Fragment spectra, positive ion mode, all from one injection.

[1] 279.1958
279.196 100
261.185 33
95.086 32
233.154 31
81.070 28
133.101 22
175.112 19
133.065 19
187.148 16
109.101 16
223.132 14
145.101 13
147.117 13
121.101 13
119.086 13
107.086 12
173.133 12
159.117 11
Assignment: The ion is C17H27O3+. RT = 9.6 min.
Assigned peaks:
- 81.070 C6H9+
- 95.086 C7H11+
- 107.086 C8H11+
- 109.101 C8H13+
- 119.086 C9H11+
- 121.101 C9H13+
- 133.065 C9H9O+
- 133.101 C10H13+
- 145.101 C11H13+
- 147.117 C11H15+
- 159.117 C12H15+
- 173.133 C13H17+
- 175.112 C12H15O+
- 187.148 C14H19+
- 223.132 C13H19O3+
- 233.154 C15H21O2+
- 261.185 C17H25O2+
- 279.196 C17H27O3+ precursor

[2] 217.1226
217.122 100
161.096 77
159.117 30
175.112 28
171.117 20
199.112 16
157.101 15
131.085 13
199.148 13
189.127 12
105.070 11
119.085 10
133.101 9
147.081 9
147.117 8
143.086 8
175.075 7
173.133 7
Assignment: The ion is C14H17O2+. RT = 9.6 min.
Assigned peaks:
- 105.070 C8H9+
- 119.085 C9H11+
- 131.085 C10H11+
- 133.101 C10H13+
- 143.086 C11H11+
- 147.081 C10H11O+
- 147.117 C11H15+
- 157.101 C12H13+
- 159.117 C12H15+
- 161.096 C11H13O+
- 171.117 C13H15+
- 173.133 C13H17+
- 175.075 C11H11O2+
- 175.112 C12H15O+
- 189.127 C13H17O+
- 199.112 C14H15O+
- 217.122 C14H17O2+ precursor

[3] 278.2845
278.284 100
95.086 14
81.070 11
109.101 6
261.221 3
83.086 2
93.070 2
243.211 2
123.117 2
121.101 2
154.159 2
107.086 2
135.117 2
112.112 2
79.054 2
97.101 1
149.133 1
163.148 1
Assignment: C19H36N+; most likely C19H35N as [M+H]+. No structure assigned. RT = 9.6 min.
Assigned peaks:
- 79.054 C6H7+
- 81.070 C6H9+
- 83.086 C6H11+
- 93.070 C7H9+
- 95.086 C7H11+
- 97.101 C7H13+
- 107.086 C8H11+
- 109.101 C8H13+
- 112.112 C7H14N+
- 121.101 C9H13+
- 123.117 C9H15+
- 135.117 C10H15+
- 149.133 C11H17+
- 154.159 C10H20N+
- 163.148 C12H19+
- 278.284 C19H36N+ precursor

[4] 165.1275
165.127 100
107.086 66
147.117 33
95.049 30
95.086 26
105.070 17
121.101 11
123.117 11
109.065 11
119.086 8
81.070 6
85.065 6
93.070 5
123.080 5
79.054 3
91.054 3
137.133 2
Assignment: The ion is C11H17O+. RT = 9.6 min.
Assigned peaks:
- 79.054 C6H7+
- 81.070 C6H9+
- 85.065 C5H9O+
- 91.054 C7H7+
- 93.070 C7H9+
- 95.049 C6H7O+
- 95.086 C7H11+
- 105.070 C8H9+
- 107.086 C8H11+
- 109.065 C7H9O+
- 119.086 C9H11+
- 121.101 C9H13+
- 123.080 C8H11O+
- 123.117 C9H15+
- 147.117 C11H15+
- 165.127 C11H17O+ precursor

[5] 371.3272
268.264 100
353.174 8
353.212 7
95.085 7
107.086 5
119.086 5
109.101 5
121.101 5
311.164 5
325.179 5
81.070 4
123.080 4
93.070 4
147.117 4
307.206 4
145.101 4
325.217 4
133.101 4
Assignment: The ion is C21H43N2O3+. RT = 9.7 min.
Assigned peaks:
- 81.070 C6H9+
- 93.070 C7H9+
- 95.085 C7H11+
- 107.086 C8H11+
- 109.101 C8H13+
- 119.086 C9H11+
- 121.101 C9H13+
- 123.080 C8H11O+
- 147.117 C11H15+
- 268.264 C17H34NO+

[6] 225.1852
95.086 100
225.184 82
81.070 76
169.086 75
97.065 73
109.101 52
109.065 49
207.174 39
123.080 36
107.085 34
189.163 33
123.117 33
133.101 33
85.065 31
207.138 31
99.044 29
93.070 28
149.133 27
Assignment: The ion is C14H25O2+. RT = 9.7 min.
Assigned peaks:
- 81.070 C6H9+
- 85.065 C5H9O+
- 93.070 C7H9+
- 95.086 C7H11+
- 97.065 C6H9O+
- 99.044 C5H7O2+
- 107.085 C8H11+
- 109.065 C7H9O+
- 109.101 C8H13+
- 123.080 C8H11O+
- 123.117 C9H15+
- 149.133 C11H17+
- 189.163 C14H21+
- 207.174 C14H23O+
- 225.184 C14H25O2+ precursor

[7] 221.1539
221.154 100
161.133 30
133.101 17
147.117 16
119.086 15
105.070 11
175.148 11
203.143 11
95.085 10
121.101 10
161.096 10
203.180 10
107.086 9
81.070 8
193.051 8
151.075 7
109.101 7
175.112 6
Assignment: The ion is C14H21O2+. RT = 9.7 min.
Assigned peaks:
- 81.070 C6H9+
- 95.085 C7H11+
- 105.070 C8H9+
- 107.086 C8H11+
- 109.101 C8H13+
- 119.086 C9H11+
- 121.101 C9H13+
- 133.101 C10H13+
- 147.117 C11H15+
- 151.075 C9H11O2+
- 161.096 C11H13O+
- 161.133 C12H17+
- 175.112 C12H15O+
- 175.148 C13H19+
- 203.143 C14H19O+
- 221.154 C14H21O2+ precursor

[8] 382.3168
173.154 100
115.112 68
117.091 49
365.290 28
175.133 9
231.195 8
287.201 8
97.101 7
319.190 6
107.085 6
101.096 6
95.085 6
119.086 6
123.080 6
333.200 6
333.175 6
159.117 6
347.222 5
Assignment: C19H44NO6+; most likely C19H40O6 as [M+NH4]+. No structure assigned. Class: Organooxygen compounds. RT = 9.7 min.
Assigned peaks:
- 95.085 C7H11+
- 97.101 C7H13+
- 101.096 C6H13O+
- 107.085 C8H11+
- 115.112 C7H15O+
- 117.091 C6H13O2+
- 119.086 C9H11+
- 123.080 C8H11O+
- 159.117 C12H15+
- 173.154 C10H21O2+
- 175.133 C9H19O3+
- 365.290 C19H41O6+

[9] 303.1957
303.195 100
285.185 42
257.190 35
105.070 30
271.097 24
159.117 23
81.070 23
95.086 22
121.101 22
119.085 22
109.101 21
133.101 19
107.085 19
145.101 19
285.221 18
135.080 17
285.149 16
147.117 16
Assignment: The ion is C19H27O3+. RT = 9.7 min.
Assigned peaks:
- 81.070 C6H9+
- 95.086 C7H11+
- 105.070 C8H9+
- 107.085 C8H11+
- 109.101 C8H13+
- 119.085 C9H11+
- 121.101 C9H13+
- 133.101 C10H13+
- 135.080 C9H11O+
- 145.101 C11H13+
- 147.117 C11H15+
- 159.117 C12H15+
- 257.190 C18H25O+
- 285.185 C19H25O2+
- 303.195 C19H27O3+ precursor

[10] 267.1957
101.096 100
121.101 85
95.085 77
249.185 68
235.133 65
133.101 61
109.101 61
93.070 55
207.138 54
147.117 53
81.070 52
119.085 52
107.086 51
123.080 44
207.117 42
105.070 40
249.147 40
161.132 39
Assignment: The ion is C16H27O3+. RT = 9.7 min.
Assigned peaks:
- 81.070 C6H9+
- 93.070 C7H9+
- 95.085 C7H11+
- 101.096 C6H13O+
- 105.070 C8H9+
- 107.086 C8H11+
- 109.101 C8H13+
- 119.085 C9H11+
- 121.101 C9H13+
- 123.080 C8H11O+
- 133.101 C10H13+
- 147.117 C11H15+
- 161.132 C12H17+
- 207.138 C13H19O2+
- 249.185 C16H25O2+

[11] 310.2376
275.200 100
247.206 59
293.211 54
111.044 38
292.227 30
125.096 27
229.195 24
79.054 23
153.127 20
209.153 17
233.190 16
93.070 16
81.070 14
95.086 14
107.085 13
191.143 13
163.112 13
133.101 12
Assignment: The ion is C18H32NO3+. RT = 9.8 min.
Assigned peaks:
- 79.054 C6H7+
- 81.070 C6H9+
- 93.070 C7H9+
- 95.086 C7H11+
- 107.085 C8H11+
- 111.044 C6H7O2+
- 125.096 C8H13O+
- 133.101 C10H13+
- 153.127 C10H17O+
- 163.112 C11H15O+
- 191.143 C13H19O+
- 209.153 C13H21O2+
- 229.195 C17H25+
- 233.190 C16H25O+
- 247.206 C17H27O+
- 275.200 C18H27O2+
- 292.227 C18H30NO2+
- 293.211 C18H29O3+

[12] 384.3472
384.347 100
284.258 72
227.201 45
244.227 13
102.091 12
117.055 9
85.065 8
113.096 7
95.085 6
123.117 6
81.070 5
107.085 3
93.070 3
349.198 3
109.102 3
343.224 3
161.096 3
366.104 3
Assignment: C23H46NO3+; most likely C23H45NO3 as [M+H]+. No structure assigned. Class: Fatty Acyls. RT = 9.8 min.
Assigned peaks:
- 81.070 C6H9+
- 85.065 C5H9O+
- 93.070 C7H9+
- 95.085 C7H11+
- 102.091 C5H12NO+
- 107.085 C8H11+
- 109.102 C8H13+
- 113.096 C7H13O+
- 117.055 C5H9O3+
- 123.117 C9H15+
- 227.201 C14H27O2+
- 244.227 C14H30NO2+
- 284.258 C17H34NO2+
- 384.347 C23H46NO3+ precursor
Structure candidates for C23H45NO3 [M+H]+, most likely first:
- 0.20 CCCCCCCCCCCC(=O)OCCN1C(C)(C)CC(O)CC1(C)C (in silico)
- 0.80 none of these

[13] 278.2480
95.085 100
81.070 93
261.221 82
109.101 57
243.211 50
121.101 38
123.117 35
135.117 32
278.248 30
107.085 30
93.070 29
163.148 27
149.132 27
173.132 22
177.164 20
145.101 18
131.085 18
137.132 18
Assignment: The ion is C18H32NO+. RT = 9.8 min.
Assigned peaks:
- 81.070 C6H9+
- 93.070 C7H9+
- 95.085 C7H11+
- 107.085 C8H11+
- 109.101 C8H13+
- 121.101 C9H13+
- 123.117 C9H15+
- 131.085 C10H11+
- 135.117 C10H15+
- 137.132 C10H17+
- 145.101 C11H13+
- 149.132 C11H17+
- 163.148 C12H19+
- 177.164 C13H21+
- 243.211 C18H27+
- 261.221 C18H29O+
- 278.248 C18H32NO+ precursor

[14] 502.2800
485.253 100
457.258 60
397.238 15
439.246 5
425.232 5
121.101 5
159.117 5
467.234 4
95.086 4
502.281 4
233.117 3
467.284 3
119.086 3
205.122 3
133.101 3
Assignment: C28H40NO7+; most likely C28H36O7 as [M+NH4]+. No structure assigned. RT = 9.8 min.
Assigned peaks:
- 121.101 C9H13+
- 159.117 C12H15+
- 397.238 C25H33O4+
- 425.232 C26H33O5+
- 457.258 C27H37O6+
- 485.253 C28H37O7+
- 502.281 C28H40NO7+ precursor

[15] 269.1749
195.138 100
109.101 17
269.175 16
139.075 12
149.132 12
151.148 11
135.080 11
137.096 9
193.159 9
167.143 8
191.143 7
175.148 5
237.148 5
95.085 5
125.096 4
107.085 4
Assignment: C15H25O4+; most likely C15H24O4 as [M+H]+. No structure assigned. RT = 9.8 min.
Assigned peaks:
- 95.085 C7H11+
- 109.101 C8H13+
- 125.096 C8H13O+
- 135.080 C9H11O+
- 137.096 C9H13O+
- 139.075 C8H11O2+
- 149.132 C11H17+
- 151.148 C11H19+
- 167.143 C11H19O+
- 175.148 C13H19+
- 191.143 C13H19O+
- 193.159 C13H21O+
- 195.138 C12H19O2+
- 237.148 C14H21O3+
- 269.175 C15H25O4+ precursor

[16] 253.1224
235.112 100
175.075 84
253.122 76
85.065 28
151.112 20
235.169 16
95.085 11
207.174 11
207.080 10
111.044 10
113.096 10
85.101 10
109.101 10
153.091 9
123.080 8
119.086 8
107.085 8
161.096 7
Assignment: C17H17O2+; most likely C17H16O2 as [M+H]+. No structure assigned. RT = 9.8 min.
Assigned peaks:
- 85.065 C5H9O+
- 95.085 C7H11+
- 107.085 C8H11+
- 111.044 C6H7O2+
- 119.086 C9H11+
- 123.080 C8H11O+
- 153.091 C9H13O2+
- 161.096 C11H13O+
- 175.075 C11H11O2+
- 207.080 C15H11O+
- 235.112 C17H15O+
- 253.122 C17H17O2+ precursor

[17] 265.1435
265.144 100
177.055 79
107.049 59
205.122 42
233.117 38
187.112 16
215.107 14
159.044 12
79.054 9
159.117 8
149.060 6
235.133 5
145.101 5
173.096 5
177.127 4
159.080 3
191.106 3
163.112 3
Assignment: The ion is C15H21O4+. RT = 9.8 min.
Assigned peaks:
- 79.054 C6H7+
- 107.049 C7H7O+
- 145.101 C11H13+
- 149.060 C9H9O2+
- 159.117 C12H15+
- 173.096 C12H13O+
- 177.055 C10H9O3+
- 177.127 C12H17O+
- 187.112 C13H15O+
- 205.122 C13H17O2+
- 215.107 C14H15O2+
- 233.117 C14H17O3+
- 235.133 C14H19O3+
- 265.144 C15H21O4+ precursor

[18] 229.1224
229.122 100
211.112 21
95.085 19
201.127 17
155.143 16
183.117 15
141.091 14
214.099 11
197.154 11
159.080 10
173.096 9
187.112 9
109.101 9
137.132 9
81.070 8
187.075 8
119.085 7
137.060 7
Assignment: The ion is C15H17O2+. RT = 9.9 min.
Assigned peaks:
- 81.070 C6H9+
- 95.085 C7H11+
- 109.101 C8H13+
- 119.085 C9H11+
- 137.060 C8H9O2+
- 141.091 C8H13O2+
- 159.080 C11H11O+
- 173.096 C12H13O+
- 183.117 C14H15+
- 187.075 C12H11O2+
- 187.112 C13H15O+
- 201.127 C14H17O+
- 211.112 C15H15O+
- 214.099 C14H14O2+•
- 229.122 C15H17O2+ precursor

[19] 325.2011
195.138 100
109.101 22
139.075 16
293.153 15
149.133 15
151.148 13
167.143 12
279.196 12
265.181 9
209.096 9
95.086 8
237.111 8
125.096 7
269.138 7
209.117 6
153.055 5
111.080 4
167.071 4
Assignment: The ion is C18H29O5+. RT = 9.9 min.
Assigned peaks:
- 95.086 C7H11+
- 109.101 C8H13+
- 125.096 C8H13O+
- 139.075 C8H11O2+
- 149.133 C11H17+
- 151.148 C11H19+
- 153.055 C8H9O3+
- 167.143 C11H19O+
- 195.138 C12H19O2+
- 209.096 C15H13O+
- 209.117 C12H17O3+
- 237.111 C13H17O4+
- 269.138 C14H21O5+
- 279.196 C17H27O3+

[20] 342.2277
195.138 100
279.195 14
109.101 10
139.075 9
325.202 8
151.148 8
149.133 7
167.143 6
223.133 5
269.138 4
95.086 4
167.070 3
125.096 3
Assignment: The ion is C18H32NO5+. RT = 9.9 min.
Assigned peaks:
- 109.101 C8H13+
- 139.075 C8H11O2+
- 149.133 C11H17+
- 151.148 C11H19+
- 167.143 C11H19O+
- 195.138 C12H19O2+
- 223.133 C13H19O3+
- 279.195 C17H27O3+
- 325.202 C18H29O5+

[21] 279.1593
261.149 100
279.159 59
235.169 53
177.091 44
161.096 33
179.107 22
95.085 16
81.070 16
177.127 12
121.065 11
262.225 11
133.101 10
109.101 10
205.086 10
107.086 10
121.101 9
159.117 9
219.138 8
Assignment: The ion is C16H23O4+. RT = 9.9 min.
Assigned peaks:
- 81.070 C6H9+
- 95.085 C7H11+
- 107.086 C8H11+
- 109.101 C8H13+
- 121.065 C8H9O+
- 121.101 C9H13+
- 133.101 C10H13+
- 159.117 C12H15+
- 161.096 C11H13O+
- 177.091 C11H13O2+
- 177.127 C12H17O+
- 179.107 C11H15O2+
- 205.086 C12H13O3+
- 219.138 C14H19O2+
- 235.169 C15H23O2+
- 261.149 C16H21O3+
- 279.159 C16H23O4+ precursor

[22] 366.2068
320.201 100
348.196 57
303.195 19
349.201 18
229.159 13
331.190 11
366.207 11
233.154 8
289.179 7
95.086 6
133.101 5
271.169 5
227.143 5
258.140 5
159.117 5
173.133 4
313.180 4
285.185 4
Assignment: The ion is C23H28NO3+. RT = 9.9 min.
Assigned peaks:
- 95.086 C7H11+
- 133.101 C10H13+
- 159.117 C12H15+
- 173.133 C13H17+
- 227.143 C16H19O+
- 229.159 C16H21O+
- 233.154 C15H21O2+
- 271.169 C18H23O2+
- 285.185 C19H25O2+
- 289.179 C18H25O3+
- 313.180 C20H25O3+
- 320.201 C22H26NO+
- 348.196 C23H26NO2+
- 366.207 C23H28NO3+ precursor

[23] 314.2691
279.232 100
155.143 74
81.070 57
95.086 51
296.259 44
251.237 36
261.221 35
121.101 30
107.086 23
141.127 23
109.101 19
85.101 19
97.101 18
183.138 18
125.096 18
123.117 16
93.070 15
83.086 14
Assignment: The ion is C18H36NO3+. RT = 9.9 min.
Assigned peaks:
- 81.070 C6H9+
- 83.086 C6H11+
- 85.101 C6H13+
- 93.070 C7H9+
- 95.086 C7H11+
- 97.101 C7H13+
- 107.086 C8H11+
- 109.101 C8H13+
- 121.101 C9H13+
- 123.117 C9H15+
- 125.096 C8H13O+
- 141.127 C9H17O+
- 155.143 C10H19O+
- 183.138 C11H19O2+
- 251.237 C17H31O+
- 261.221 C18H29O+
- 279.232 C18H31O2+
- 296.259 C18H34NO2+

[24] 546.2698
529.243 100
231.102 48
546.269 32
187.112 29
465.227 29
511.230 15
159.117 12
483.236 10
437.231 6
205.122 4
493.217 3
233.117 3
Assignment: C29H40NO9+; most likely C29H36O9 as [M+NH4]+. No structure assigned. RT = 9.9 min.
Assigned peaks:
- 159.117 C12H15+
- 187.112 C13H15O+
- 231.102 C14H15O3+
- 437.231 C27H33O5+
- 465.227 C28H33O6+
- 483.236 C28H35O7+
- 529.243 C29H37O9+
- 546.269 C29H40NO9+ precursor

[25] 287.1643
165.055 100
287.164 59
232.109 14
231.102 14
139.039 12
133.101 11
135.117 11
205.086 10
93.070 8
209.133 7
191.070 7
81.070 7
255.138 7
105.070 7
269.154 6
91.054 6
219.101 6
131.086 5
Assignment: The ion is C18H23O3+. RT = 9.9 min.
Assigned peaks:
- 81.070 C6H9+
- 91.054 C7H7+
- 93.070 C7H9+
- 105.070 C8H9+
- 131.086 C10H11+
- 133.101 C10H13+
- 135.117 C10H15+
- 139.039 C7H7O3+
- 165.055 C9H9O3+
- 191.070 C11H11O3+
- 205.086 C12H13O3+
- 209.133 C16H17+
- 219.101 C13H15O3+
- 231.102 C14H15O3+
- 232.109 C14H16O3+•
- 255.138 C17H19O2+
- 269.154 C18H21O2+
- 287.164 C18H23O3+ precursor

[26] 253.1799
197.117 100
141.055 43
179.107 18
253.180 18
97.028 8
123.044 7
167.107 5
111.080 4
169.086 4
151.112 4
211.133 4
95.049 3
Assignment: C15H25O3+; most likely C15H24O3 as [M+H]+. No structure assigned. RT = 10.0 min.
Assigned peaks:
- 97.028 C5H5O2+
- 111.080 C7H11O+
- 123.044 C7H7O2+
- 141.055 C7H9O3+
- 167.107 C10H15O2+
- 179.107 C11H15O2+
- 197.117 C11H17O3+
- 253.180 C15H25O3+ precursor

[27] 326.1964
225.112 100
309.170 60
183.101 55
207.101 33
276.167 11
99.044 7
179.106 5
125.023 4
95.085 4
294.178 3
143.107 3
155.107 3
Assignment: C17H28NO5+; most likely C17H24O5 as [M+NH4]+. No structure assigned. RT = 10.0 min.
Assigned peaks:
- 99.044 C5H7O2+
- 125.023 C6H5O3+
- 179.106 C11H15O2+
- 183.101 C10H15O3+
- 207.101 C12H15O3+
- 225.112 C12H17O4+
- 309.170 C17H25O5+

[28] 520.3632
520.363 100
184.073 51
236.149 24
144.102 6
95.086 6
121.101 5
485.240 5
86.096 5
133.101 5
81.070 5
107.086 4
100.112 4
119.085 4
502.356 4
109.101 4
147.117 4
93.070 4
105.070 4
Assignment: [M+H]+ of LDGTS 20:5, C30H49NO6 (rule-based lipid annotation). RT = 10.0 min.
Assigned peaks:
- 81.070 C6H9+
- 93.070 C7H9+
- 95.086 C7H11+
- 100.112 C6H14N+
- 105.070 C8H9+
- 107.086 C8H11+
- 109.101 C8H13+
- 119.085 C9H11+
- 121.101 C9H13+
- 133.101 C10H13+
- 144.102 C7H14NO2+
- 147.117 C11H15+
- 236.149 C10H22NO5+
- 520.363 C30H50NO6+ precursor

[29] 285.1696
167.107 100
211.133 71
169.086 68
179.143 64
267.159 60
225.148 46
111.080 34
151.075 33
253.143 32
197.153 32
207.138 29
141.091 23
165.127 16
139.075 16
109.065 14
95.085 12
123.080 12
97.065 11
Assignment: The ion is C15H25O5+. RT = 10.0 min.
Assigned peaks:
- 95.085 C7H11+
- 97.065 C6H9O+
- 109.065 C7H9O+
- 111.080 C7H11O+
- 123.080 C8H11O+
- 139.075 C8H11O2+
- 141.091 C8H13O2+
- 151.075 C9H11O2+
- 165.127 C11H17O+
- 167.107 C10H15O2+
- 169.086 C9H13O3+
- 179.143 C12H19O+
- 197.153 C12H21O2+
- 207.138 C13H19O2+
- 211.133 C12H19O3+
- 225.148 C13H21O3+
- 253.143 C14H21O4+
- 267.159 C15H23O4+

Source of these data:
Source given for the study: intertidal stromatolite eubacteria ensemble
Acquired on: Q Exactive
Material: pool water (dissolved organic matter)
Site: S1
Method: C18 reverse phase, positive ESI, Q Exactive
Setting: stromatolite barrage pool
Extract: methanol (100%)
Project: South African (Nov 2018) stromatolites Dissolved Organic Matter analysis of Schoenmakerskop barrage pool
